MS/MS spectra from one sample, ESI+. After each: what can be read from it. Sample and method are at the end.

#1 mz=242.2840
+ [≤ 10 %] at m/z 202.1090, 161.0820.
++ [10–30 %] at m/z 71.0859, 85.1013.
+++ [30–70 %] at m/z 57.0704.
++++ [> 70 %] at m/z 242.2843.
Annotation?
Ion formula C16H36N+; adduct and structure open. Confidence 1.00. tR 355 s.
Assigned peaks: 57.0704 C4H9+; 71.0859 C5H11+; 85.1013 C6H13+; 242.2843 C16H36N+ (precursor)

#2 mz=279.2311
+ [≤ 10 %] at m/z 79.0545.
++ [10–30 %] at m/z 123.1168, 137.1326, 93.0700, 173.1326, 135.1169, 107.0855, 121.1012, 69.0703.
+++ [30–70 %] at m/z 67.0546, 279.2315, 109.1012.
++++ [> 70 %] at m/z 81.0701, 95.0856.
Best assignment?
Ion formula C18H31O2+; adduct and structure open. Confidence 1.00. tR 359 s.
Assigned peaks: 67.0546 C5H7+; 69.0703 C5H9+; 79.0545 C6H7+; 81.0701 C6H9+; 93.0700 C7H9+; 95.0856 C7H11+; 107.0855 C8H11+; 109.1012 C8H13+; 123.1168 C9H15+; 135.1169 C10H15+; 137.1326 C10H17+; 279.2315 C18H31O2+ (precursor)

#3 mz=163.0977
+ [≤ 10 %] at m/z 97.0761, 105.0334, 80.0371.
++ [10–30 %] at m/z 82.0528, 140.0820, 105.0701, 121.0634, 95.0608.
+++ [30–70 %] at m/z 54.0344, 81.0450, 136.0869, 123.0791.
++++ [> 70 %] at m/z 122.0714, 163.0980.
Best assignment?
Ion formula C8H11N4+; adduct and structure open. Confidence 1.00. tR 360 s.
Assigned peaks: 54.0344 C3H4N+; 81.0450 C4H5N2+ (loss of C4H6N2); 95.0608 C5H7N2+ (loss of C3H4N2); 97.0761 C5H9N2+ (loss of C3H2N2); 121.0634 C6H7N3+•; 122.0714 C6H8N3+ (loss of C2H3N); 123.0791 C6H9N3+•; 136.0869 C7H10N3+ (loss of HCN); 163.0980 C8H11N4+ (precursor)

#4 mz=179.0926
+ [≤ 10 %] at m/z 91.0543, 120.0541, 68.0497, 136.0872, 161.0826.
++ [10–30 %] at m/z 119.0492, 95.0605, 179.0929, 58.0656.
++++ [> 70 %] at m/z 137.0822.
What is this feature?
Ion formula C8H11N4O+; adduct and structure open. Confidence 0.99. tR 364 s.
Assigned peaks: 58.0656 C3H8N+; 68.0497 C4H6N+; 95.0605 C5H7N2+ (loss of C3H4N2O); 136.0872 C7H10N3+ (loss of HNCO); 137.0822 C6H9N4+ (loss of C2H2O); 179.0929 C8H11N4O+ (precursor)

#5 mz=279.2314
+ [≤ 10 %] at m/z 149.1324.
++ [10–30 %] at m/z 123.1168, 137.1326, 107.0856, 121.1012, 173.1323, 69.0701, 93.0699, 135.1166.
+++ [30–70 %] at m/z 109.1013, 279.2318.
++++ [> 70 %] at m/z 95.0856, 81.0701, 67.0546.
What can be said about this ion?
Ion formula C18H31O2+; adduct and structure open. Confidence 1.00. tR 370 s.
Assigned peaks: 67.0546 C5H7+; 69.0701 C5H9+; 81.0701 C6H9+; 93.0699 C7H9+; 95.0856 C7H11+; 107.0856 C8H11+; 109.1013 C8H13+; 123.1168 C9H15+; 135.1166 C10H15+; 137.1326 C10H17+; 149.1324 C11H17+; 279.2318 C18H31O2+ (precursor)

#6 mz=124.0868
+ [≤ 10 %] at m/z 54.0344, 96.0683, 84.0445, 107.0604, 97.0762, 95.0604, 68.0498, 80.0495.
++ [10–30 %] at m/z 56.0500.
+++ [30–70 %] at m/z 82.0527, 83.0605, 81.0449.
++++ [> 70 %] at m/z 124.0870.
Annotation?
Ion formula C6H10N3+; adduct and structure open. Confidence 1.00. tR 372 s.
Assigned peaks: 54.0344 C3H4N+ (loss of C3H6N2); 56.0500 C3H6N+ (loss of C3H4N2); 68.0498 C4H6N+ (loss of C2H4N2); 81.0449 C4H5N2+ (loss of C2H5N); 83.0605 C4H7N2+ (loss of C2H3N); 95.0604 C5H7N2+ (loss of CH3N); 97.0762 C5H9N2+ (loss of HCN); 107.0604 C6H7N2+ (loss of NH3); 124.0870 C6H10N3+ (precursor)

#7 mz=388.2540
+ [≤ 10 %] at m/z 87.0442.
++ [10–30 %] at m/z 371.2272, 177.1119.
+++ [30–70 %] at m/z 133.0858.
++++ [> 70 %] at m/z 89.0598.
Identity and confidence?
[M+NH4]+ of C16H34O9: Octaethylene glycol, OCCOCCOCCOCCOCCOCCOCCOCCO, or an isomer much like it. Likely class: Organooxygen compounds. Confidence 0.93. tR 376 s.
Chance of each structure for C16H34O9 [M+NH4]+: Octaethylene glycol, OCCOCCOCCOCCOCCOCCOCCOCCO, p=45%; something else, p=55%
Assigned peaks: 87.0442 C4H7O2+; 89.0598 C4H9O2+; 133.0858 C6H13O3+; 177.1119 C8H17O4+; 371.2272 C16H35O9+ (loss of NH3)

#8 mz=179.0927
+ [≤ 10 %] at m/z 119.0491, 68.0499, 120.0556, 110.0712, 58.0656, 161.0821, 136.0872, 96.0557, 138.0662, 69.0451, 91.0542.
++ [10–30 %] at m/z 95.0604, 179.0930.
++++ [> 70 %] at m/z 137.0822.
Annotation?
Ion formula C8H11N4O+; adduct and structure open. Confidence 0.99. tR 378 s.
Assigned peaks: 58.0656 C3H8N+; 68.0499 C4H6N+; 95.0604 C5H7N2+ (loss of C3H4N2O); 110.0712 C5H8N3+ (loss of C3H3NO); 120.0556 C6H6N3+ (loss of C2H5NO); 137.0822 C6H9N4+ (loss of C2H2O); 179.0930 C8H11N4O+ (precursor)

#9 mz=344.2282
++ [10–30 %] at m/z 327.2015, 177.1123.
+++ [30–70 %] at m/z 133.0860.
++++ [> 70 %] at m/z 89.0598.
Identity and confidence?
C14H30O8, seen as [M+NH4]+; assigned to heptaethylene glycol, OCCOCCOCCOCCOCCOCCOCCO. Confidence 0.96. tR 378 s.
Chance of each structure for C14H30O8 [M+NH4]+: heptaethylene glycol, OCCOCCOCCOCCOCCOCCOCCO, p=96%; something else, p=4%
Assigned peaks: 89.0598 C4H9O2+ from *CCOCCO; 133.0860 C6H13O3+ from *CCOCCOCCO; 177.1123 C8H17O4+ from *CCOCCOCCOCCO; 327.2015 C14H31O8+ (loss of NH3)

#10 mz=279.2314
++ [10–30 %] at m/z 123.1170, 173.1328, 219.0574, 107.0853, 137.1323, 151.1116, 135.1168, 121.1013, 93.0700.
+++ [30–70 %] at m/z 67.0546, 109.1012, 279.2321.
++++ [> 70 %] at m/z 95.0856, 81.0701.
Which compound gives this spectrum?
Ion formula C18H31O2+; adduct and structure open. Likely class: Fatty Acyls. Confidence 1.00. tR 382 s.
Assigned peaks: 67.0546 C5H7+; 81.0701 C6H9+; 93.0700 C7H9+; 95.0856 C7H11+; 107.0853 C8H11+; 109.1012 C8H13+; 123.1170 C9H15+; 135.1168 C10H15+; 137.1323 C10H17+; 151.1116 C10H15O+; 279.2321 C18H31O2+ (precursor)

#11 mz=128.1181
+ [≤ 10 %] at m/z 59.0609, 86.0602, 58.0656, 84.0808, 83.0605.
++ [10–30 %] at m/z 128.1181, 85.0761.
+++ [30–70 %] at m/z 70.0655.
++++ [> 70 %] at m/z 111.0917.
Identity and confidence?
Ion formula C6H14N3+; adduct and structure open. Confidence 1.00. tR 382 s.
Chance of each structure for C6H13N3 [M+H]+: 2-(2-methyl-4,5-dihydroimidazol-1-yl)ethanamine, CC1=NCCN1CCN, p=10%; something else, p=90%
Assigned peaks: 58.0656 C3H8N+ (loss of C3H6N2); 59.0609 C2H7N2+ (loss of C4H7N); 70.0655 C4H8N+ (loss of C2H6N2); 85.0761 C4H9N2+ (loss of C2H5N); 111.0917 C6H11N2+ (loss of NH3); 128.1181 C6H14N3+ (precursor)

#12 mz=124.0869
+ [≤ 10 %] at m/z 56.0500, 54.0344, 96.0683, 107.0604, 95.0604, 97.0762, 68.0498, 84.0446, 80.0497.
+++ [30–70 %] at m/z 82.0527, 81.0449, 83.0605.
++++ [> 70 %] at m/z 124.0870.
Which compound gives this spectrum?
Ion formula C6H10N3+; adduct and structure open. Confidence 1.00. tR 383 s.
Assigned peaks: 54.0344 C3H4N+ (loss of C3H6N2); 56.0500 C3H6N+ (loss of C3H4N2); 68.0498 C4H6N+ (loss of C2H4N2); 81.0449 C4H5N2+ (loss of C2H5N); 83.0605 C4H7N2+ (loss of C2H3N); 95.0604 C5H7N2+ (loss of CH3N); 97.0762 C5H9N2+ (loss of HCN); 107.0604 C6H7N2+ (loss of NH3); 124.0870 C6H10N3+ (precursor)

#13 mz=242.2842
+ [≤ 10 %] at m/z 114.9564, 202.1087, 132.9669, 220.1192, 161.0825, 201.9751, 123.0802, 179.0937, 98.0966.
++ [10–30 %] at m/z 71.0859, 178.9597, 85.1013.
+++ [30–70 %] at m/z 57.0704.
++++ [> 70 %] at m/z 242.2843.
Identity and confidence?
Ion formula C16H36N+; adduct and structure open. Confidence 1.00. tR 386 s.
Assigned peaks: 57.0704 C4H9+; 71.0859 C5H11+; 85.1013 C6H13+; 242.2843 C16H36N+ (precursor)

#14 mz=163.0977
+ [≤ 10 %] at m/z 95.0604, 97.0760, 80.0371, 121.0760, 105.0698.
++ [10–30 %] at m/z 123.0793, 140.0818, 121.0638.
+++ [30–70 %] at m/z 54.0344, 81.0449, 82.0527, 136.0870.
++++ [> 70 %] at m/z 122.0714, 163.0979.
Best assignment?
Ion formula C8H11N4+; adduct and structure open. Confidence 1.00. tR 388 s.
Assigned peaks: 54.0344 C3H4N+; 81.0449 C4H5N2+ (loss of C4H6N2); 95.0604 C5H7N2+ (loss of C3H4N2); 97.0760 C5H9N2+ (loss of C3H2N2); 121.0638 C6H7N3+•; 121.0760 C7H9N2+ (loss of CH2N2); 122.0714 C6H8N3+ (loss of C2H3N); 123.0793 C6H9N3+•; 136.0870 C7H10N3+ (loss of HCN); 163.0979 C8H11N4+ (precursor)

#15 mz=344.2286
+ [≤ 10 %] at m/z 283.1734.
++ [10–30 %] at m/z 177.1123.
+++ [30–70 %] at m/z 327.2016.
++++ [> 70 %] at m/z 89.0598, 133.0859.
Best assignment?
C14H30O8, seen as [M+NH4]+; assigned to heptaethylene glycol, OCCOCCOCCOCCOCCOCCOCCO. Likely class: Organooxygen compounds. Confidence 0.96. tR 389 s.
Chance of each structure for C14H30O8 [M+NH4]+: heptaethylene glycol, OCCOCCOCCOCCOCCOCCOCCO, p=96%; something else, p=4%
Assigned peaks: 89.0598 C4H9O2+ from *CCOCCO; 133.0859 C6H13O3+ from *CCOCCOCCO; 177.1123 C8H17O4+ from *CCOCCOCCOCCO; 327.2016 C14H31O8+ (loss of NH3)

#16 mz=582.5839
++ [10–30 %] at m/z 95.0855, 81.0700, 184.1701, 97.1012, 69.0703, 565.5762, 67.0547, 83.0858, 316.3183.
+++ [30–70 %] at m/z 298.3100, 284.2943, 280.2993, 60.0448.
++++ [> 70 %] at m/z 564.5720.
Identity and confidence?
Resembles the [M+H]+ spectrum of Cer 34:0;O2 (m/z 540.5350); the precursor differs by +C3H6. So [M+H]+ of C37H75NO3. The formula is firmer than the structure. tR 391 s.
Assigned peaks: 60.0448 C2H6NO+; 67.0547 C5H7+; 69.0703 C5H9+; 81.0700 C6H9+; 83.0858 C6H11+; 95.0855 C7H11+; 97.1012 C7H13+; 280.2993 C19H38N+; 284.2943 C18H38NO+; 298.3100 C19H40NO+; 564.5720 C37H74NO2+ (loss of H2O)

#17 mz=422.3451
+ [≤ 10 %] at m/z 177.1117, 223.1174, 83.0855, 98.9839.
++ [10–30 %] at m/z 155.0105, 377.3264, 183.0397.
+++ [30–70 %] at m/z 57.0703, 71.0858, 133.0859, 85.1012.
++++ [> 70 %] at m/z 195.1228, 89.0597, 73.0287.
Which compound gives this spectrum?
Likely formula C22H44O6 ([M+NH4]+, ion C22H48NO6+). Confidence 0.93. tR 393 s.
Chance of each structure for C22H44O6 [M+NH4]+: CCCCCCCCCCCCCOCCOCCOCCOCCOC=O (in silico), p=20%; something else, p=80%
Assigned peaks: 57.0703 C4H9+; 71.0858 C5H11+; 73.0287 C3H5O2+; 83.0855 C6H11+; 85.1012 C6H13+; 195.1228 C8H19O5+; 223.1174 C9H19O6+; 377.3264 C21H45O5+ (loss of CH3NO)

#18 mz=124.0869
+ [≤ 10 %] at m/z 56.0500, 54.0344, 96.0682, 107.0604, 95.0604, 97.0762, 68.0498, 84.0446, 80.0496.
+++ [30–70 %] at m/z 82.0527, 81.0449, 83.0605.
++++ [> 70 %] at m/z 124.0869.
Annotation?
Ion formula C6H10N3+; adduct and structure open. Confidence 1.00. tR 393 s.
Assigned peaks: 54.0344 C3H4N+ (loss of C3H6N2); 56.0500 C3H6N+ (loss of C3H4N2); 68.0498 C4H6N+ (loss of C2H4N2); 81.0449 C4H5N2+ (loss of C2H5N); 83.0605 C4H7N2+ (loss of C2H3N); 95.0604 C5H7N2+ (loss of CH3N); 97.0762 C5H9N2+ (loss of HCN); 107.0604 C6H7N2+ (loss of NH3); 124.0869 C6H10N3+ (precursor)

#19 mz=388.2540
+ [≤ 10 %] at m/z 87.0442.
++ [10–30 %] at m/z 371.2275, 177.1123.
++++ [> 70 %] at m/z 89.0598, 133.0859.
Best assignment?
[M+NH4]+ of C16H34O9: Octaethylene glycol, OCCOCCOCCOCCOCCOCCOCCOCCO, or an isomer much like it. Likely class: Organooxygen compounds. Confidence 0.94. tR 397 s.
Chance of each structure for C16H34O9 [M+NH4]+: Octaethylene glycol, OCCOCCOCCOCCOCCOCCOCCOCCO, p=46%; something else, p=54%
Assigned peaks: 87.0442 C4H7O2+; 89.0598 C4H9O2+; 133.0859 C6H13O3+; 177.1123 C8H17O4+; 371.2275 C16H35O9+ (loss of NH3)

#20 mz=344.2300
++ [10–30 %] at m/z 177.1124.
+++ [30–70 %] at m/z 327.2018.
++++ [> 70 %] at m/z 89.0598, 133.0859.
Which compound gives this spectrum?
C14H30O8, seen as [M+NH4]+; assigned to heptaethylene glycol, OCCOCCOCCOCCOCCOCCOCCO. Likely class: Organooxygen compounds. Confidence 0.96. tR 400 s.
Chance of each structure for C14H30O8 [M+NH4]+: heptaethylene glycol, OCCOCCOCCOCCOCCOCCOCCO, p=96%; something else, p=4%
Assigned peaks: 89.0598 C4H9O2+ from *CCOCCO; 133.0859 C6H13O3+ from *CCOCCOCCO; 177.1124 C8H17O4+ from *CCOCCOCCOCCO; 327.2018 C14H31O8+ (loss of NH3)

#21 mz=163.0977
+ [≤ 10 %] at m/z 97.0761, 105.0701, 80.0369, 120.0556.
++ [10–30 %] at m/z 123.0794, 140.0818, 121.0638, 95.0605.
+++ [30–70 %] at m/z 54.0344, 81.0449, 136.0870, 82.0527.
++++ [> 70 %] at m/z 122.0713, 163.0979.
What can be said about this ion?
Ion formula C8H11N4+; adduct and structure open. Confidence 1.00. tR 400 s.
Assigned peaks: 54.0344 C3H4N+; 81.0449 C4H5N2+ (loss of C4H6N2); 95.0605 C5H7N2+ (loss of C3H4N2); 97.0761 C5H9N2+ (loss of C3H2N2); 120.0556 C6H6N3+ (loss of C2H5N); 121.0638 C6H7N3+•; 122.0713 C6H8N3+ (loss of C2H3N); 123.0794 C6H9N3+•; 136.0870 C7H10N3+ (loss of HCN); 163.0979 C8H11N4+ (precursor)

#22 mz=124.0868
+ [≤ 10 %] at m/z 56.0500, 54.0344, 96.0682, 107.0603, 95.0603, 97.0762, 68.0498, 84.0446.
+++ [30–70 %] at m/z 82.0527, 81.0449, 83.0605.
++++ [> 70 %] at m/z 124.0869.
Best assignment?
Ion formula C6H10N3+; adduct and structure open. Confidence 1.00. tR 403 s.
Assigned peaks: 54.0344 C3H4N+ (loss of C3H6N2); 56.0500 C3H6N+ (loss of C3H4N2); 68.0498 C4H6N+ (loss of C2H4N2); 81.0449 C4H5N2+ (loss of C2H5N); 83.0605 C4H7N2+ (loss of C2H3N); 95.0603 C5H7N2+ (loss of CH3N); 97.0762 C5H9N2+ (loss of HCN); 107.0603 C6H7N2+ (loss of NH3); 124.0869 C6H10N3+ (precursor)

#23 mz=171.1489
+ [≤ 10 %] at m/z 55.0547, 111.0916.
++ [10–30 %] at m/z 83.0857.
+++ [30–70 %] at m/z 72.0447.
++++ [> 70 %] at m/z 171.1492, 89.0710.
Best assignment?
Likely formula C9H18N2O ([M+H]+, ion C9H19N2O+). Confidence 0.91. tR 405 s.
Chance of each structure for C9H18N2O [M+H]+: 3-Cyclohexyl-1,1-dimethylurea, CN(C)C(=O)NC1CCCCC1, p=28%; something else, p=72%
Assigned peaks: 55.0547 C4H7+; 72.0447 C3H6NO+ (loss of C6H13N); 83.0857 C6H11+ (loss of C3H8N2O); 89.0710 C3H9N2O+ (loss of C6H10); 111.0916 C6H11N2+ (loss of C3H8O); 171.1492 C9H19N2O+ (precursor)

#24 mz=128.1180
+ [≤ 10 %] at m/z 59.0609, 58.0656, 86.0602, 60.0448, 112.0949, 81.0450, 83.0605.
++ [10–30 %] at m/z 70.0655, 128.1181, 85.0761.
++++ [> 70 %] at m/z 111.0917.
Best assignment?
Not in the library, but it fragments like 1-Methylhistamine (Cn1cnc(CCN)c1) offset by +2.0157 = +H2. Formula C6H13N3, [M+H]+. The formula is firmer than the structure. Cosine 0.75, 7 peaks. tR 406 s.
Assigned peaks: 58.0656 C3H8N+ (loss of C3H6N2); 70.0655 C4H8N+ (loss of C2H6N2); 83.0605 C4H7N2+ (loss of C2H7N); 111.0917 C6H11N2+ (loss of NH3); 128.1181 C6H14N3+ (precursor)

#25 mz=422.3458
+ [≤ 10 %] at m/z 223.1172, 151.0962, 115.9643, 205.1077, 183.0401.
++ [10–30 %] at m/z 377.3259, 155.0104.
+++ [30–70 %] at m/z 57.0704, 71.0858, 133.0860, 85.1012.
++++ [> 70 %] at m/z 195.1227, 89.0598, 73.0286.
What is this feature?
Likely formula C22H44O6 ([M+NH4]+, ion C22H48NO6+). Confidence 0.94. tR 406 s.
Chance of each structure for C22H44O6 [M+NH4]+: CCCCCCCCCCCCCOCCOCCOCCOCCOC=O (in silico), p=20%; something else, p=80%
Assigned peaks: 57.0704 C4H9+; 71.0858 C5H11+; 73.0286 C3H5O2+; 85.1012 C6H13+; 151.0962 C6H15O4+; 195.1227 C8H19O5+; 205.1077 C9H17O5+; 223.1172 C9H19O6+; 377.3259 C21H45O5+ (loss of CH3NO)

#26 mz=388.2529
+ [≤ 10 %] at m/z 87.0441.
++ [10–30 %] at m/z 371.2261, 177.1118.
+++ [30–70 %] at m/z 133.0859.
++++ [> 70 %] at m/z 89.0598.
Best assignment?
[M+NH4]+ of C16H34O9: Octaethylene glycol, OCCOCCOCCOCCOCCOCCOCCOCCO, or an isomer much like it. Confidence 0.92. tR 408 s.
Chance of each structure for C16H34O9 [M+NH4]+: Octaethylene glycol, OCCOCCOCCOCCOCCOCCOCCOCCO, p=45%; something else, p=55%
Assigned peaks: 87.0441 C4H7O2+; 89.0598 C4H9O2+; 133.0859 C6H13O3+; 177.1118 C8H17O4+; 371.2261 C16H35O9+ (loss of NH3)

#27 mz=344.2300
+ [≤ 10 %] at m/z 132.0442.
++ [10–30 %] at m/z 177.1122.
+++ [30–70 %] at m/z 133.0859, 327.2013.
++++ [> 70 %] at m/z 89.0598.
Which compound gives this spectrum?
C14H30O8, seen as [M+NH4]+; assigned to heptaethylene glycol, OCCOCCOCCOCCOCCOCCOCCO. Likely class: Organooxygen compounds. Confidence 0.95. tR 410 s.
Chance of each structure for C14H30O8 [M+NH4]+: heptaethylene glycol, OCCOCCOCCOCCOCCOCCOCCO, p=95%; something else, p=5%
Assigned peaks: 89.0598 C4H9O2+ from *CCOCCO; 133.0859 C6H13O3+ from *CCOCCOCCO; 177.1122 C8H17O4+ from *CCOCCOCCOCCO; 327.2013 C14H31O8+ (loss of NH3)

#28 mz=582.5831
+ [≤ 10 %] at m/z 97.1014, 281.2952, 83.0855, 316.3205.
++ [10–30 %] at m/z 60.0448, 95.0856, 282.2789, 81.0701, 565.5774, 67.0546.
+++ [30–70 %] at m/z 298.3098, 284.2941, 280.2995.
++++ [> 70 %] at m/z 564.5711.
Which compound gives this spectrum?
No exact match. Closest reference: Cer 34:0;O2 ([M+H]+ 540.5350), shifted by +42.0470 (+C3H6). Ion C37H76NO3+, neutral C37H75NO3. Treat the relationship as a lead only. tR 412 s.
Assigned peaks: 60.0448 C2H6NO+; 67.0546 C5H7+; 81.0701 C6H9+; 83.0855 C6H11+; 95.0856 C7H11+; 97.1014 C7H13+; 280.2995 C19H38N+; 284.2941 C18H38NO+; 298.3098 C19H40NO+; 316.3205 C19H42NO2+; 564.5711 C37H74NO2+ (loss of H2O)

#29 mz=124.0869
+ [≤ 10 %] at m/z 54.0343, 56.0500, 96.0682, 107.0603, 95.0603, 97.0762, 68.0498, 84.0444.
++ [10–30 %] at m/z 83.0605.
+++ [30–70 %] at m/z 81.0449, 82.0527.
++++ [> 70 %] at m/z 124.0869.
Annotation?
Ion formula C6H10N3+; adduct and structure open. Confidence 1.00. tR 414 s.
Assigned peaks: 54.0343 C3H4N+ (loss of C3H6N2); 56.0500 C3H6N+ (loss of C3H4N2); 68.0498 C4H6N+ (loss of C2H4N2); 81.0449 C4H5N2+ (loss of C2H5N); 83.0605 C4H7N2+ (loss of C2H3N); 95.0603 C5H7N2+ (loss of CH3N); 97.0762 C5H9N2+ (loss of HCN); 107.0603 C6H7N2+ (loss of NH3); 124.0869 C6H10N3+ (precursor)

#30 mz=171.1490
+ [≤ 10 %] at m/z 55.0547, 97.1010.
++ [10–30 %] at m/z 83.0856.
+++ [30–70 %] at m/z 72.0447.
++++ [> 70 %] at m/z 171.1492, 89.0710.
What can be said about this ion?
Likely formula C9H18N2O ([M+H]+, ion C9H19N2O+). Confidence 0.90. tR 416 s.
Chance of each structure for C9H18N2O [M+H]+: 3-Cyclohexyl-1,1-dimethylurea, CN(C)C(=O)NC1CCCCC1, p=28%; something else, p=72%
Assigned peaks: 55.0547 C4H7+; 72.0447 C3H6NO+ (loss of C6H13N); 83.0856 C6H11+ (loss of C3H8N2O); 89.0710 C3H9N2O+ (loss of C6H10); 97.1010 C7H13+ (loss of C2H6N2O); 171.1492 C9H19N2O+ (precursor)

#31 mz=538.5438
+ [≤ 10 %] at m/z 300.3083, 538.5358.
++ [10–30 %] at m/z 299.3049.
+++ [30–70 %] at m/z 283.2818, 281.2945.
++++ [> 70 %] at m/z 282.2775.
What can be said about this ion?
No confident match or formula. tR 416 s.

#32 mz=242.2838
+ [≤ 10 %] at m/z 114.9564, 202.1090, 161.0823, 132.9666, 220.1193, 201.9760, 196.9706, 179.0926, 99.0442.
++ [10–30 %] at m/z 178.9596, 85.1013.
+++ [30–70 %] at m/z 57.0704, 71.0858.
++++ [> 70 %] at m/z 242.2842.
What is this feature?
Ion formula C16H36N+; adduct and structure open. Likely class: Organonitrogen compounds. Possibly formed in the source. Confidence 1.00. tR 418 s.
Assigned peaks: 57.0704 C4H9+; 71.0858 C5H11+; 85.1013 C6H13+; 242.2842 C16H36N+ (precursor)

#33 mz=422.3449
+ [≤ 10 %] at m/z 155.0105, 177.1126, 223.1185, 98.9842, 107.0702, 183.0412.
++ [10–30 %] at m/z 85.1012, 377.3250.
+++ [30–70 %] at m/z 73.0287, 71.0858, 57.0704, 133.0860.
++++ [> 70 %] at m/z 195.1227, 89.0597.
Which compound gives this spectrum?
Likely formula C22H44O6 ([M+NH4]+, ion C22H48NO6+). Likely class: Carboxylic acids and derivatives. Confidence 0.94. tR 419 s.
Chance of each structure for C22H44O6 [M+NH4]+: CCCCCCCCCCCCCOCCOCCOCCOCCOC=O (in silico), p=20%; something else, p=80%
Assigned peaks: 57.0704 C4H9+; 71.0858 C5H11+; 73.0287 C3H5O2+; 85.1012 C6H13+; 107.0702 C4H11O3+; 195.1227 C8H19O5+; 223.1185 C9H19O6+; 377.3250 C21H45O5+ (loss of CH3NO)

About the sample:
Organism: Homo sapiens
Mass spectrometer: Q Exactive
Preparation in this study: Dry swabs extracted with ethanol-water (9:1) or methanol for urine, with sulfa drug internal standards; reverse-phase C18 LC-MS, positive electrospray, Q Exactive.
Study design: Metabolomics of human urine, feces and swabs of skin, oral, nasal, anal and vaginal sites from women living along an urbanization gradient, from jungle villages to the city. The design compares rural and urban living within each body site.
Material: feces
Clinical group: healthy
Extract: ethanol-water (9:1)
Method: C18 positive ESI, Q Exactive
Data set: Amerindians UrbanizationGradient
Keywords: feces, urine, skin, urban
Repository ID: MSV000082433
